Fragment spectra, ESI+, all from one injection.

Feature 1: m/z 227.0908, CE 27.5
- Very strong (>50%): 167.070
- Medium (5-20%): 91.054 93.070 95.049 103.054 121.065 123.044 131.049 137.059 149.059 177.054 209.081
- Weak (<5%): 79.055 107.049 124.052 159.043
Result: Ion C11H15O5+, likely [M+H]+ of C11H14O5; structure open. Estimated probability 0.96.
Peaks: 209.081 C11H13O4+ loss of H2O; 177.054 C10H9O3+ loss of CH6O2; 167.070 C9H11O3+ loss of C2H4O2; 159.043 C10H7O2+ loss of CH8O3; 149.059 C9H9O2+ loss of C2H6O3; 137.059 C8H9O2+ loss of C3H6O3; 131.049 C9H7O+ loss of C2H8O4; 123.044 C7H7O2+ loss of C4H8O3; 121.065 C8H9O+ loss of C3H6O4; 107.049 C7H7O+ loss of C4H8O4; 103.054 C8H7+ loss of C3H8O5; 95.049 C6H7O+ loss of C5H8O4; 93.070 C7H9+ loss of C4H6O5; 91.054 C7H7+ loss of C4H8O5; 79.055 C6H7+ loss of C5H8O5

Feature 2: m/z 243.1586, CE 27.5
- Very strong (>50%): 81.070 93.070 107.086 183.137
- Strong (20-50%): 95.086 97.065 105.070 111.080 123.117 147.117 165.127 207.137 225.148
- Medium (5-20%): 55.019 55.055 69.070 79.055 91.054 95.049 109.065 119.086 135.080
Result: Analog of FA 12:2;O2; mass difference +14.0157, +CH2. Formula C13H22O4, [M+H]+. The link is tentative.
Peaks: 207.137 C13H19O2+ loss of 2 H2O; 183.137 C11H19O2+ loss of C2H4O2; 165.127 C11H17O+ loss of C2H6O3; 147.117 C11H15+ loss of C2H8O4; 123.117 C9H15+ loss of C4H8O4; 119.086 C9H11+ loss of C4H12O4; 111.080 C7H11O+ loss of C6H12O3; 109.065 C7H9O+ loss of C6H14O3; 107.086 C8H11+ loss of C5H12O4; 105.070 C8H9+ loss of C5H14O4; 97.065 C6H9O+ loss of C7H14O3; 95.086 C7H11+ loss of C6H12O4; 95.049 C6H7O+ loss of C7H16O3; 93.070 C7H9+ loss of C6H14O4; 91.054 C7H7+ loss of C6H16O4; 81.070 C6H9+ loss of C7H14O4; 79.055 C6H7+ loss of C7H16O4; 69.070 C5H9+ loss of C8H14O4; 55.055 C4H7+ loss of C9H16O4; 55.019 C3H3O+ loss of C10H20O3

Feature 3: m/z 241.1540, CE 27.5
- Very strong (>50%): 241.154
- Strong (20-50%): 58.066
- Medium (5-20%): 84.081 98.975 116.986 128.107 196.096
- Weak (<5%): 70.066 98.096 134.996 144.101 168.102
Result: Ion formula C12H21N2O3+; adduct and structure open. Estimated probability 1.00.
Peaks: 241.154 precursor; 196.096 C10H14NO3+ loss of C2H7N; 168.102 C9H14NO2+ loss of C3H7NO; 144.101 C7H14NO2+ loss of C5H7NO; 128.107 C7H14NO+ loss of C5H7NO2; 98.096 C6H12N+ loss of C6H9NO3; 84.081 C5H10N+ loss of C7H11NO3; 70.066 C4H8N+ loss of C8H13NO3; 58.066 C3H8N+ loss of C9H13NO3
Ranked candidates: N,N-dimethyl-prolyl-proline, C[N+]1(C)CCCC1C(=O)N1CCCC1C(=O)O as [M]+: 0.30; CN(C)CCC=CC(=O)N1CCCC1C(=O)O as [M+H]+ (in silico): 0.03; not listed: 0.67

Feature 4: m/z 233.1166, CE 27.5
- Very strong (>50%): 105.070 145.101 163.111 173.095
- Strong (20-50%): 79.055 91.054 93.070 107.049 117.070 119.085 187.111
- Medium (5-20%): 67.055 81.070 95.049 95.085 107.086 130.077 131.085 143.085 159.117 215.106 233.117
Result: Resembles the [M+H]+ spectrum of 7alpha-Hydroxydehydrocostus lactone (C=C1CCC2(O)C(=C)C(=O)OC2C2C(=C)CCC12, m/z 247.1329); the precursor differs by -CH2. Formula C14H16O3, [M+H]+. Suggests one CH2 fewer (demethylated form or lower homolog). The formula is firmer than the structure.
Peaks: 233.117 precursor; 215.106 C14H15O2+ loss of H2O; 187.111 C13H15O+ loss of CH2O2; 173.095 C12H13O+ loss of C2H4O2; 163.111 C11H15O+ loss of C3H2O2; 159.117 C12H15+ loss of C2H2O3; 145.101 C11H13+ loss of C3H4O3; 143.085 C11H11+ loss of C3H6O3; 131.085 C10H11+ loss of C4H6O3; 119.085 C9H11+ loss of C5H6O3; 117.070 C9H9+ loss of C5H8O3; 107.086 C8H11+ loss of C6H6O3; 107.049 C7H7O+ loss of C7H10O2; 105.070 C8H9+ loss of C6H8O3; 95.085 C7H11+ loss of C7H6O3; 95.049 C6H7O+ loss of C8H10O2; 93.070 C7H9+ loss of C7H8O3; 91.054 C7H7+ loss of C7H10O3; 81.070 C6H9+ loss of C8H8O3; 79.055 C6H7+ loss of C8H10O3; 67.055 C5H7+ loss of C9H10O3

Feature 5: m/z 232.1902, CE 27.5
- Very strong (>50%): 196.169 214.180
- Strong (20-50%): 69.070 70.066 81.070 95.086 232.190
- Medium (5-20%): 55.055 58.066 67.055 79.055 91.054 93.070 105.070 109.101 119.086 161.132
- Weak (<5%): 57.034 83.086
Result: Ion formula C12H26NO3+; adduct and structure open. Estimated probability 0.99.
Peaks: 232.190 precursor; 214.180 C12H24NO2+ loss of H2O; 196.169 C12H22NO+ loss of 2 H2O; 161.132 C12H17+ loss of H9NO3; 119.086 C9H11+ loss of C3H15NO3; 109.101 C8H13+ loss of C4H13NO3; 105.070 C8H9+ loss of C4H17NO3; 95.086 C7H11+ loss of C5H15NO3; 93.070 C7H9+ loss of C5H17NO3; 91.054 C7H7+ loss of C5H19NO3; 83.086 C6H11+ loss of C6H15NO3; 81.070 C6H9+ loss of C6H17NO3; 79.055 C6H7+ loss of C6H19NO3; 70.066 C4H8N+ loss of C8H18O3; 69.070 C5H9+ loss of C7H17NO3; 67.055 C5H7+ loss of C7H19NO3; 58.066 C3H8N+ loss of C9H18O3; 57.034 C3H5O+ loss of C9H21NO2; 55.055 C4H7+ loss of C8H19NO3

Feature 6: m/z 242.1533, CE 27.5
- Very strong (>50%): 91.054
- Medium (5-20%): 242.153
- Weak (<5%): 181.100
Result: Ion formula C16H20NO+; adduct and structure open. Estimated probability 1.00.
Peaks: 242.153 precursor; 181.100 C14H13+ loss of C2H7NO; 91.054 C7H7+ loss of C9H13NO

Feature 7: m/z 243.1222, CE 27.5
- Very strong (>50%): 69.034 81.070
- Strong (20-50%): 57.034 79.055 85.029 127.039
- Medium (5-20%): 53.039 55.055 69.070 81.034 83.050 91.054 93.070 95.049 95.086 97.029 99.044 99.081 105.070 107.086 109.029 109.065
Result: Ion formula C12H19O5+; adduct and structure open. Estimated probability 0.99.
Peaks: 127.039 C6H7O3+ loss of C6H12O2; 109.065 C7H9O+ loss of C5H10O4; 109.029 C6H5O2+ loss of C6H14O3; 107.086 C8H11+ loss of C4H8O5; 105.070 C8H9+ loss of C4H10O5; 99.081 C6H11O+ loss of C6H8O4; 99.044 C5H7O2+ loss of C7H12O3; 97.029 C5H5O2+ loss of C7H14O3; 95.086 C7H11+ loss of C5H8O5; 95.049 C6H7O+ loss of C6H12O4; 93.070 C7H9+ loss of C5H10O5; 91.054 C7H7+ loss of C5H12O5; 85.029 C4H5O2+ loss of C8H14O3; 83.050 C5H7O+ loss of C7H12O4; 81.070 C6H9+ loss of C6H10O5; 81.034 C5H5O+ loss of C7H14O4; 79.055 C6H7+ loss of C6H12O5; 69.070 C5H9+ loss of C7H10O5; 69.034 C4H5O+ loss of C8H14O4; 57.034 C3H5O+ loss of C9H14O4; 55.055 C4H7+ loss of C8H12O5; 53.039 C4H5+ loss of C8H14O5

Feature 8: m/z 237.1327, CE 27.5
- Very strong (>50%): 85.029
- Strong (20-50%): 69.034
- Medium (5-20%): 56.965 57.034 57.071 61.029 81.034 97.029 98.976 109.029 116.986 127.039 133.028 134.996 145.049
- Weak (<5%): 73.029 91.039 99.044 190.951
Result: Ion C10H21O6+, likely [M+H]+ of C10H20O6; structure open. Estimated probability 0.97.
Peaks: 127.039 C6H7O3+ loss of C4H14O3; 109.029 C6H5O2+ loss of C4H16O4; 99.044 C5H7O2+ loss of C5H14O4; 97.029 C5H5O2+ loss of C5H16O4; 91.039 C3H7O3+ loss of C7H14O3; 85.029 C4H5O2+ loss of C6H16O4; 81.034 C5H5O+ loss of C5H16O5; 73.029 C3H5O2+ loss of C7H16O4; 69.034 C4H5O+ loss of C6H16O5; 61.029 C2H5O2+ loss of C8H16O4; 57.071 C4H9+ loss of C6H12O6; 57.034 C3H5O+ loss of C7H16O5
Ranked candidates for C10H20O6 [M+H]+: Butyl-a-glucopyranoside, CCCCOC1OC(CO)C(O)C(O)C1O: 0.24; 2-butoxy-5-[(1R)-1,2-dihydroxyethyl]oxolane-3,4-diol, CCCCOC1OC(C(O)CO)C(O)C1O: 0.04; not listed: 0.72

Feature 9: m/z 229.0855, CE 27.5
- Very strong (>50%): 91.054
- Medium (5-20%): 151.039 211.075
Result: Ion formula C14H13O3+; adduct and structure open. Estimated probability 1.00.
Peaks: 211.075 C14H11O2+ loss of H2O; 151.039 C8H7O3+ loss of C6H6; 91.054 C7H7+ loss of C7H6O3

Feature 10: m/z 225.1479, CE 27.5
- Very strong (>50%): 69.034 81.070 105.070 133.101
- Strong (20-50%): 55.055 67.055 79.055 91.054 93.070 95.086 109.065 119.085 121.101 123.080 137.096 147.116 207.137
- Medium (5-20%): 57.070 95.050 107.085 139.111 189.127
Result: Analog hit: FA 18:2;O3 | [M+H-2H2O]+ | delta -68.0626 | -C5H8. That gives C13H21O3+. Treat the relationship as a lead only.
Peaks: 207.137 C13H19O2+ loss of H2O; 189.127 C13H17O+ loss of 2 H2O; 147.116 C11H15+ loss of C2H6O3; 137.096 C9H13O+ loss of C4H8O2; 133.101 C10H13+ loss of C3H8O3; 123.080 C8H11O+ loss of C5H10O2; 121.101 C9H13+ loss of C4H8O3; 119.085 C9H11+ loss of C4H10O3; 109.065 C7H9O+ loss of C6H12O2; 107.085 C8H11+ loss of C5H10O3; 105.070 C8H9+ loss of C5H12O3; 95.086 C7H11+ loss of C6H10O3; 95.050 C6H7O+ loss of C7H14O2; 93.070 C7H9+ loss of C6H12O3; 91.054 C7H7+ loss of C6H14O3; 81.070 C6H9+ loss of C7H12O3; 79.055 C6H7+ loss of C7H14O3; 69.034 C4H5O+ loss of C9H16O2; 67.055 C5H7+ loss of C8H14O3; 55.055 C4H7+ loss of C9H14O3

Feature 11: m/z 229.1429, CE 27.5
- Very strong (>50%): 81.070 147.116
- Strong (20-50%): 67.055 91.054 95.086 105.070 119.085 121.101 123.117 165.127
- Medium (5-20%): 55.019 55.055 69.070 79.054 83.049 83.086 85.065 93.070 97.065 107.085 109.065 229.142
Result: C12H20O4, seen as [M+H]+: FA 12:2;O2. The places of the oxygens and of any double bond are not determined.
Peaks: 229.142 precursor; 165.127 C11H17O+ loss of CH2O2 + H2O; 147.116 C11H15+ loss of CH6O4; 123.117 C9H15+ loss of C3H6O4; 121.101 C9H13+ loss of C3H8O4; 119.085 C9H11+ loss of C3H10O4; 109.065 C7H9O+ loss of C5H12O3; 107.085 C8H11+ loss of C4H10O4; 105.070 C8H9+ loss of C4H12O4; 97.065 C6H9O+ loss of C6H12O3; 95.086 C7H11+ loss of C5H10O4; 93.070 C7H9+ loss of C5H12O4; 91.054 C7H7+ loss of C5H14O4; 85.065 C5H9O+ loss of C7H12O3; 83.086 C6H11+ loss of C6H10O4; 83.049 C5H7O+ loss of C7H14O3; 81.070 C6H9+ loss of C6H12O4; 79.054 C6H7+ loss of C6H14O4; 69.070 C5H9+ loss of C7H12O4; 67.055 C5H7+ loss of C7H14O4; 55.055 C4H7+ loss of C8H14O4; 55.019 C3H3O+ loss of C9H18O3

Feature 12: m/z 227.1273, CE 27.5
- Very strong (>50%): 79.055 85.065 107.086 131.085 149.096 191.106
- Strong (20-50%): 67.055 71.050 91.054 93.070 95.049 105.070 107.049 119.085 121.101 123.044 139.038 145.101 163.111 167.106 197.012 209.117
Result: Formula C12H18O4, ion [M+H]+. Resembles 12-hydroxyjasmonic acid (O=C(O)CC1CCC(=O)C1CC=CCCO) but not peak for peak; possibly an isomer.
Peaks: 209.117 C12H17O3+ loss of H2O; 191.106 C12H15O2+ loss of 2 H2O; 167.106 C10H15O2+ loss of C2H4O2; 163.111 C11H15O+ loss of CH2O2 + H2O; 149.096 C10H13O+ loss of C2H6O3; 145.101 C11H13+ loss of CH6O4; 131.085 C10H11+ loss of C2H8O4; 121.101 C9H13+ loss of C3H6O4; 119.085 C9H11+ loss of C3H8O4; 107.086 C8H11+ loss of C4H8O4; 107.049 C7H7O+ loss of C5H12O3; 105.070 C8H9+ loss of C4H10O4; 95.049 C6H7O+ loss of C6H12O3; 93.070 C7H9+ loss of C5H10O4; 91.054 C7H7+ loss of C5H12O4; 85.065 C5H9O+ loss of C7H10O3; 79.055 C6H7+ loss of C6H12O4

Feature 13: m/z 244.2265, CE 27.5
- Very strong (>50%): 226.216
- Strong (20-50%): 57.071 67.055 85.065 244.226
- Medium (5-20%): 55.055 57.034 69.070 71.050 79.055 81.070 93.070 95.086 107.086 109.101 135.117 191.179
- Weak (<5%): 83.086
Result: Ion formula C14H30NO2+; adduct and structure open. Estimated probability 0.99.
Peaks: 244.226 precursor; 226.216 C14H28NO+ loss of H2O; 191.179 C14H23+ loss of 2 H2O + NH3; 109.101 C8H13+ loss of C6H17NO2; 107.086 C8H11+ loss of C6H19NO2; 95.086 C7H11+ loss of C7H19NO2; 93.070 C7H9+ loss of C7H21NO2; 85.065 C5H9O+ loss of C9H21NO; 83.086 C6H11+ loss of C8H19NO2; 81.070 C6H9+ loss of C8H21NO2; 79.055 C6H7+ loss of C8H23NO2; 71.050 C4H7O+ loss of C10H23NO; 69.070 C5H9+ loss of C9H21NO2; 67.055 C5H7+ loss of C9H23NO2; 57.071 C4H9+ loss of C10H21NO2; 57.034 C3H5O+ loss of C11H25NO; 55.055 C4H7+ loss of C10H23NO2

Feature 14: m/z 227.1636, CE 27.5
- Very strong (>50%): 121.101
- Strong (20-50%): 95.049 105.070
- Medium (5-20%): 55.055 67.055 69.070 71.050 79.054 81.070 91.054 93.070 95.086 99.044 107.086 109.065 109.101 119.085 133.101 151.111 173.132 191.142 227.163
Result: Ion C13H23O3+, likely [M+H]+ of C13H22O3; structure open. Estimated probability 0.95.
Peaks: 227.163 precursor; 191.142 C13H19O+ loss of 2 H2O; 173.132 C13H17+ loss of 3 H2O; 151.111 C10H15O+ loss of C3H8O2; 133.101 C10H13+ loss of C3H10O3; 121.101 C9H13+ loss of C4H10O3; 119.085 C9H11+ loss of C4H12O3; 109.101 C8H13+ loss of C5H10O3; 109.065 C7H9O+ loss of C6H14O2; 107.086 C8H11+ loss of C5H12O3; 105.070 C8H9+ loss of C5H14O3; 99.044 C5H7O2+ loss of C8H16O; 95.086 C7H11+ loss of C6H12O3; 95.049 C6H7O+ loss of C7H16O2; 93.070 C7H9+ loss of C6H14O3; 91.054 C7H7+ loss of C6H16O3; 81.070 C6H9+ loss of C7H14O3; 79.054 C6H7+ loss of C7H16O3; 71.050 C4H7O+ loss of C9H16O2; 69.070 C5H9+ loss of C8H14O3; 67.055 C5H7+ loss of C8H16O3; 55.055 C4H7+ loss of C9H16O3

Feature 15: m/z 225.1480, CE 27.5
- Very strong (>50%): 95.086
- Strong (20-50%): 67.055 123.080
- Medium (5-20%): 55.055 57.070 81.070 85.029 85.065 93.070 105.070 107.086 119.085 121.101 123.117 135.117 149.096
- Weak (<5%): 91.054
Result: Ion C13H21O3+, likely [M+H]+ of C13H20O3; structure open. Estimated probability 0.89.
Peaks: 149.096 C10H13O+ loss of C3H8O2; 135.117 C10H15+ loss of C3H6O3; 123.117 C9H15+ loss of C4H6O3; 123.080 C8H11O+ loss of C5H10O2; 121.101 C9H13+ loss of C4H8O3; 119.085 C9H11+ loss of C4H10O3; 107.086 C8H11+ loss of C5H10O3; 105.070 C8H9+ loss of C5H12O3; 95.086 C7H11+ loss of C6H10O3; 93.070 C7H9+ loss of C6H12O3; 91.054 C7H7+ loss of C6H14O3; 85.065 C5H9O+ loss of C8H12O2; 85.029 C4H5O2+ loss of C9H16O; 81.070 C6H9+ loss of C7H12O3; 67.055 C5H7+ loss of C8H14O3; 57.070 C4H9+ loss of C9H12O3; 55.055 C4H7+ loss of C9H14O3

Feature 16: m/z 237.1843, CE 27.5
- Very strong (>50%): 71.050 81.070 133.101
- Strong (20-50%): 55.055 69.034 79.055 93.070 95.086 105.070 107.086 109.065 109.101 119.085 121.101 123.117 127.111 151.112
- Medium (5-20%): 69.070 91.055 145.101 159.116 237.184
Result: Ion formula C15H25O2+; adduct and structure open. Estimated probability 1.00.
Peaks: 237.184 precursor; 159.116 C12H15+ loss of C3H10O2; 151.112 C10H15O+ loss of C5H10O; 133.101 C10H13+ loss of C5H12O2; 127.111 C8H15O+ loss of C7H10O; 123.117 C9H15+ loss of C6H10O2; 121.101 C9H13+ loss of C6H12O2; 119.085 C9H11+ loss of C6H14O2; 109.101 C8H13+ loss of C7H12O2; 109.065 C7H9O+ loss of C8H16O; 107.086 C8H11+ loss of C7H14O2; 105.070 C8H9+ loss of C7H16O2; 95.086 C7H11+ loss of C8H14O2; 93.070 C7H9+ loss of C8H16O2; 91.055 C7H7+ loss of C8H18O2; 81.070 C6H9+ loss of C9H16O2; 79.055 C6H7+ loss of C9H18O2; 71.050 C4H7O+ loss of C11H18O; 69.070 C5H9+ loss of C10H16O2; 69.034 C4H5O+ loss of C11H20O; 55.055 C4H7+ loss of C11H18O2

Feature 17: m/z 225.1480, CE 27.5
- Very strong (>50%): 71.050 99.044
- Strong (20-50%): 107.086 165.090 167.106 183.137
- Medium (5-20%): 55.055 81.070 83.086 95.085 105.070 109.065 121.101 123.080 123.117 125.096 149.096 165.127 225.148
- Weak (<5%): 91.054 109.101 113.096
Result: Ion formula C13H21O3+; adduct and structure open. Estimated probability 1.00.
Peaks: 225.148 precursor; 183.137 C11H19O2+ loss of C2H2O; 167.106 C10H15O2+ loss of C3H6O; 165.127 C11H17O+ loss of C2H4O2; 165.090 C10H13O2+ loss of C3H8O; 149.096 C10H13O+ loss of C3H8O2; 125.096 C8H13O+ loss of C5H8O2; 123.117 C9H15+ loss of C4H6O3; 123.080 C8H11O+ loss of C5H10O2; 121.101 C9H13+ loss of C4H8O3; 113.096 C7H13O+ loss of C6H8O2; 109.101 C8H13+ loss of C5H8O3; 109.065 C7H9O+ loss of C6H12O2; 107.086 C8H11+ loss of C5H10O3; 105.070 C8H9+ loss of C5H12O3; 99.044 C5H7O2+ loss of C8H14O; 95.085 C7H11+ loss of C6H10O3; 91.054 C7H7+ loss of C6H14O3; 83.086 C6H11+ loss of C7H10O3; 81.070 C6H9+ loss of C7H12O3; 71.050 C4H7O+ loss of C9H14O2; 55.055 C4H7+ loss of C9H14O3

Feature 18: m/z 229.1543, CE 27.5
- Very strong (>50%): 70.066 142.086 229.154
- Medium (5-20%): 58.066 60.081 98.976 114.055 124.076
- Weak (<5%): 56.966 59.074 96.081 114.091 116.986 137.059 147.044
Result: Ion formula C11H21N2O3+; adduct and structure open. Estimated probability 1.00.
Peaks: 229.154 precursor; 142.086 C7H12NO2+ loss of C4H9NO; 137.059 C8H9O2+ loss of C3H12N2O; 124.076 C7H10NO+ loss of C4H11NO2; 114.091 C6H12NO+ loss of C5H9NO2; 114.055 C5H8NO2+ loss of C6H13NO; 96.081 C6H10N+ loss of C5H11NO3; 70.066 C4H8N+ loss of C7H13NO3; 60.081 C3H10N+ loss of C8H11NO3; 58.066 C3H8N+ loss of C8H13NO3
Ranked candidates for C11H20N2O3 [M]+: Tmap, CC(C(=O)N1CCCC1C(=O)[O-])[N+](C)(C)C: 0.30; not listed: 0.70

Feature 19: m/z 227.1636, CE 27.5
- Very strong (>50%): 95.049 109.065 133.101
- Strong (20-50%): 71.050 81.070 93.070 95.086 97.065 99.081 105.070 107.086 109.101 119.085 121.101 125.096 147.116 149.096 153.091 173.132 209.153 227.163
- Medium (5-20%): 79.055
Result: Ion C13H23O3+, likely [M+H]+ of C13H22O3; structure open. Estimated probability 0.92.
Peaks: 227.163 precursor; 209.153 C13H21O2+ loss of H2O; 173.132 C13H17+ loss of 3 H2O; 153.091 C9H13O2+ loss of C4H10O; 149.096 C10H13O+ loss of C3H10O2; 147.116 C11H15+ loss of C2H8O3; 133.101 C10H13+ loss of C3H10O3; 125.096 C8H13O+ loss of C5H10O2; 121.101 C9H13+ loss of C4H10O3; 119.085 C9H11+ loss of C4H12O3; 109.101 C8H13+ loss of C5H10O3; 109.065 C7H9O+ loss of C6H14O2; 107.086 C8H11+ loss of C5H12O3; 105.070 C8H9+ loss of C5H14O3; 99.081 C6H11O+ loss of C7H12O2; 97.065 C6H9O+ loss of C7H14O2; 95.086 C7H11+ loss of C6H12O3; 95.049 C6H7O+ loss of C7H16O2; 93.070 C7H9+ loss of C6H14O3; 81.070 C6H9+ loss of C7H14O3; 79.055 C6H7+ loss of C7H16O3; 71.050 C4H7O+ loss of C9H16O2

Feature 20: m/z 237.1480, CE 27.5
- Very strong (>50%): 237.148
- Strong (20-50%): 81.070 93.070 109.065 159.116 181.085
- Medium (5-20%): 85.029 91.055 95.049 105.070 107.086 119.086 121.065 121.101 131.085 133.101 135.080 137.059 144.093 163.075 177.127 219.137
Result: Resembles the [M+H]+ spectrum of Jasmonic acid (CCC=CCC1C(=O)CCC1CC(=O)O, m/z 211.1329); the precursor differs by +C2H2. That gives C14H20O3 ([M+H]+). Treat the relationship as a lead only.
Peaks: 237.148 precursor; 181.085 C10H13O3+ loss of C4H8; 177.127 C12H17O+ loss of C2H4O2; 163.075 C10H11O2+ loss of C4H10O; 159.116 C12H15+ loss of C2H6O3; 137.059 C8H9O2+ loss of C6H12O; 135.080 C9H11O+ loss of C5H10O2; 133.101 C10H13+ loss of C4H8O3; 131.085 C10H11+ loss of C4H10O3; 121.101 C9H13+ loss of C5H8O3; 121.065 C8H9O+ loss of C6H12O2; 119.086 C9H11+ loss of C5H10O3; 109.065 C7H9O+ loss of C7H12O2; 107.086 C8H11+ loss of C6H10O3; 105.070 C8H9+ loss of C6H12O3; 95.049 C6H7O+ loss of C8H14O2; 93.070 C7H9+ loss of C7H12O3; 91.055 C7H7+ loss of C7H14O3; 81.070 C6H9+ loss of C8H12O3

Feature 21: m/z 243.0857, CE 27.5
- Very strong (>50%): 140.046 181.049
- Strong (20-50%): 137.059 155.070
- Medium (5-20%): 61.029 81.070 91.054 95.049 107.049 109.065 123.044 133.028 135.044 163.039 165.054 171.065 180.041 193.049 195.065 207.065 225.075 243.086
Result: Ion C11H15O6+, likely [M+H]+ of C11H14O6; structure open. Estimated probability 0.99.
Peaks: 243.086 precursor; 225.075 C11H13O5+ loss of H2O; 207.065 C11H11O4+ loss of 2 H2O; 195.065 C10H11O4+ loss of CH4O2; 193.049 C10H9O4+ loss of CH6O2; 181.049 C9H9O4+ loss of C2H6O2; 180.041 C9H8O4+•; 171.065 C8H11O4+ loss of C3H4O2; 165.054 C9H9O3+ loss of C2H6O3; 163.039 C9H7O3+ loss of C2H8O3; 155.070 C8H11O3+ loss of C3H4O3; 140.046 C7H8O3+•; 137.059 C8H9O2+ loss of C3H6O4; 135.044 C8H7O2+ loss of C3H8O4; 133.028 C8H5O2+ loss of C3H10O4; 123.044 C7H7O2+ loss of C4H8O4; 109.065 C7H9O+ loss of C4H6O5; 107.049 C7H7O+ loss of C4H8O5; 95.049 C6H7O+ loss of C5H8O5; 91.054 C7H7+ loss of C4H8O6; 81.070 C6H9+ loss of C5H6O6; 61.029 C2H5O2+ loss of C9H10O4
Ranked candidates for C11H14O6 [M+H]+: 2,3-dihydroxy-1-(4-hydroxy-3,5-dimethoxyphenyl)propan-1-one, COc1cc(C(=O)C(O)CO)cc(OC)c1O: 0.48; methyl 2-hydroxy-2-(4-hydroxy-3,5-dimethoxyphenyl)acetate, COC(=O)C(O)c1cc(OC)c(O)c(OC)c1: 0.03; 3,3-dihydroxy-1-(4-hydroxy-3,5-dimethoxyphenyl)propan-1-one, COc1cc(C(=O)CC(O)O)cc(OC)c1O: 0.03; not listed: 0.46

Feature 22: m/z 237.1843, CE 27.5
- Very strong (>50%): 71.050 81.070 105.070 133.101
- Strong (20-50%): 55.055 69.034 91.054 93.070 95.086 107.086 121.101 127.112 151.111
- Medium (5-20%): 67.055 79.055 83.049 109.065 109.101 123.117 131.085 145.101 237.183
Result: Ion formula C15H25O2+; adduct and structure open. Estimated probability 1.00.
Peaks: 237.183 precursor; 151.111 C10H15O+ loss of C5H10O; 133.101 C10H13+ loss of C5H12O2; 127.112 C8H15O+ loss of C7H10O; 123.117 C9H15+ loss of C6H10O2; 121.101 C9H13+ loss of C6H12O2; 109.101 C8H13+ loss of C7H12O2; 109.065 C7H9O+ loss of C8H16O; 107.086 C8H11+ loss of C7H14O2; 105.070 C8H9+ loss of C7H16O2; 95.086 C7H11+ loss of C8H14O2; 93.070 C7H9+ loss of C8H16O2; 91.054 C7H7+ loss of C8H18O2; 83.049 C5H7O+ loss of C10H18O; 81.070 C6H9+ loss of C9H16O2; 79.055 C6H7+ loss of C9H18O2; 71.050 C4H7O+ loss of C11H18O; 69.034 C4H5O+ loss of C11H20O; 67.055 C5H7+ loss of C10H18O2; 55.055 C4H7+ loss of C11H18O2

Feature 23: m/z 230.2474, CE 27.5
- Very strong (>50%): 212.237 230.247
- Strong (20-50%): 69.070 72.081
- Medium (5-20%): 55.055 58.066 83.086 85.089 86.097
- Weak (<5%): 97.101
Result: Ion C14H32NO+, likely [M+H]+ of C14H31NO; structure open. Estimated probability 0.99.
Peaks: 230.247 precursor; 212.237 C14H30N+ loss of H2O; 97.101 C7H13+ loss of C7H19NO; 86.097 C5H12N+ loss of C9H20O; 83.086 C6H11+ loss of C8H21NO; 72.081 C4H10N+ loss of C10H22O; 69.070 C5H9+ loss of C9H23NO; 58.066 C3H8N+ loss of C11H24O; 55.055 C4H7+ loss of C10H25NO
Ranked candidates for C14H31NO [M+H]+: 2-(dimethylamino)dodecan-3-ol, CCCCCCCCCC(O)C(C)N(C)C: 0.29; not listed: 0.71

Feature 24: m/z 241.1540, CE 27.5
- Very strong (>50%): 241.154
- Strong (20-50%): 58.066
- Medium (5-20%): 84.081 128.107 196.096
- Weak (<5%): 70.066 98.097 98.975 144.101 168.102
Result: Ion formula C12H21N2O3+; adduct and structure open. Estimated probability 1.00.
Peaks: 241.154 precursor; 196.096 C10H14NO3+ loss of C2H7N; 168.102 C9H14NO2+ loss of C3H7NO; 144.101 C7H14NO2+ loss of C5H7NO; 128.107 C7H14NO+ loss of C5H7NO2; 98.097 C6H12N+ loss of C6H9NO3; 84.081 C5H10N+ loss of C7H11NO3; 70.066 C4H8N+ loss of C8H13NO3; 58.066 C3H8N+ loss of C9H13NO3
Ranked candidates: N,N-dimethyl-prolyl-proline, C[N+]1(C)CCCC1C(=O)N1CCCC1C(=O)O as [M]+: 0.30; CN(C)CCC=CC(=O)N1CCCC1C(=O)O as [M+H]+ (in silico): 0.03; not listed: 0.67

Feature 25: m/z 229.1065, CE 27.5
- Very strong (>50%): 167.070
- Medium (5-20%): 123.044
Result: Ion C11H17O5+, likely [M+H]+ of C11H16O5; structure open. Estimated probability 1.00.
Peaks: 167.070 C9H11O3+ loss of C2H6O2; 123.044 C7H7O2+ loss of C4H10O3
Ranked candidates for C11H16O5 [M+H]+: 3-(4-hydroxy-3,5-dimethoxyphenyl)propane-1,2-diol, COc1cc(CC(O)CO)cc(OC)c1O: 0.49; not listed: 0.51

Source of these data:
Species named by the depositors: Nerium oleander
MS platform: Q Exactive
Project: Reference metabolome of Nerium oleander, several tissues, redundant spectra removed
